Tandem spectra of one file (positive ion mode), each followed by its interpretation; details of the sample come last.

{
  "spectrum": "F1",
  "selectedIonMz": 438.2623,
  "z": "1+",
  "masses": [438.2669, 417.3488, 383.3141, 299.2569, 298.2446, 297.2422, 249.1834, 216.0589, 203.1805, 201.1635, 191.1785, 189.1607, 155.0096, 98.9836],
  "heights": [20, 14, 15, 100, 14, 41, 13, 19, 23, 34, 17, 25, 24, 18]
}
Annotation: [M+H]+ of LPE 15:1, C20H40NO7P (rule-based lipid annotation). The chain is known only by its carbons and double bonds. Retention time: 5.3 min.
Peaks: 98.9836 = H4O4P+ | 155.0096 = C3H8O5P+ | 191.1785 = C14H23+ | 201.1635 = C15H21+ | 297.2422 = C18H33O3+ | 299.2569 = C18H35O3+

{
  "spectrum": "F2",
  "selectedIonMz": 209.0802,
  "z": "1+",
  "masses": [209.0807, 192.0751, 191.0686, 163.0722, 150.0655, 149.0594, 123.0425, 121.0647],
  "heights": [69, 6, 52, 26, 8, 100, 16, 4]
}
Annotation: The ion is C11H13O4+. Retention time: 2.2 min.
Peaks: 121.0647 = C8H9O+ (C3H4O3 lost) | 123.0425 = C7H7O2+ (C4H6O2 lost) | 149.0594 = C9H9O2+ (C2H4O2 lost) | 191.0686 = C11H11O3+ (H2O lost) | 209.0807 = precursor

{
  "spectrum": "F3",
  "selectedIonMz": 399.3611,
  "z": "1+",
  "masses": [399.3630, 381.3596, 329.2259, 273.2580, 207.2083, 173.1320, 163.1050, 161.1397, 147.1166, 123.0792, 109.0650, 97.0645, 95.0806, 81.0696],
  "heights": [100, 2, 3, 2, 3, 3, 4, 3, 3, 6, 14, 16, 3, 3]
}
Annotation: The ion is C28H47O+. Class: Steroids and steroid derivatives. Retention time: 9.6 min.
Peaks: 81.0696 = C6H9+ | 97.0645 = C6H9O+ | 109.0650 = C7H9O+ | 123.0792 = C8H11O+ | 147.1166 = C11H15+ | 173.1320 = C13H17+ | 273.2580 = C20H33+ | 399.3630 = precursor
Structure candidates for C28H46O [M+H]+, most likely first: CCC(C)CCCC(C)C1CCC2C3CCC4=CC(=O)CCC4(C)C3CCC12C 19% | campest-4-en-3-one, CC(C)C(C)CCC(C)C1CCC2C3CCC4=CC(=O)CCC4(C)C3CCC12C 8% | CC(C)CCCC(C)C1CCC2C3C(C)CC4=CC(=O)CCC4(C)C3CCC12C 6% | CCC(CCCC1CCC2C3CCC4=CC(=O)CCC4(C)C3CCC12C)C(C)C 5% | CCC(CCCC(C)C)C1CCC2C3CCC4=CC(=O)CCC4(C)C3CCC12C 4% | other 58%

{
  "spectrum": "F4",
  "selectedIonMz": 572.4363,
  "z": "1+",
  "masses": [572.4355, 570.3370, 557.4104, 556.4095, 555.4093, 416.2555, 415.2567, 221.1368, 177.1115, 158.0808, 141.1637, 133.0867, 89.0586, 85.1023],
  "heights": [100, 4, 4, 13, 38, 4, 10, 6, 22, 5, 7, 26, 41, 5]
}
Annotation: Likely formula C28H58O10 ([M+NH4]+, ion C28H62NO10+). Class: Organooxygen compounds. Retention time: 5.8 min.
Peaks: 89.0586 = C4H9O2+ | 141.1637 = C10H21+ | 158.0808 = C7H12NO3+ | 177.1115 = C8H17O4+ | 221.1368 = C10H21O5+ | 555.4093 = C28H59O10+ (NH3 lost) | 572.4355 = precursor
Structure candidates for C28H58O10 [M+NH4]+, most likely first: CCCCCCCCCCOCCOCCOCCOCCOCCOCCOCCOCCOCCO 49% | CC(C)CCCCCCCOCCOCCOCCOCCOCCOCCOCCOCCOCCO 4% | other 47%

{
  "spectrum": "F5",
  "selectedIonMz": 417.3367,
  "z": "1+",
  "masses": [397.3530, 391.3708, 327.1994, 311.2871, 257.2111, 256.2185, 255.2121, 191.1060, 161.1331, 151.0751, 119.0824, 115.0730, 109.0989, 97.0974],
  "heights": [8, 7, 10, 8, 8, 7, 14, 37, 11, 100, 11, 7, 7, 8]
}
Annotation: The ion is C27H45O3+. Retention time: 7.8 min.
Peaks: 151.0751 = C9H11O2+ | 191.1060 = C12H15O2+ | 257.2111 = C15H29O3+
Structure candidates for C27H44O3 [M+H]+, most likely first: Calcitriol, C=C1C(=CC=C2CCCC3(C)C2CCC3C(C)CCCC(C)(C)O)CC(O)CC1O 25% | 1-(3,4-dimethoxyphenyl)nonadec-4-en-6-one, CCCCCCCCCCCCCC(=O)C=CCCCc1ccc(OC)c(OC)c1 5% | other 70%

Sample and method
Sample origin: Homo sapiens
MS platform: maXis impact HD
Material: stool (fecal swab)
Extract: 90% ethanol-water
Method: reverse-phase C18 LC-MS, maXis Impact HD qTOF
Title: American Gut Phase 1 - Metabolomics
Accession: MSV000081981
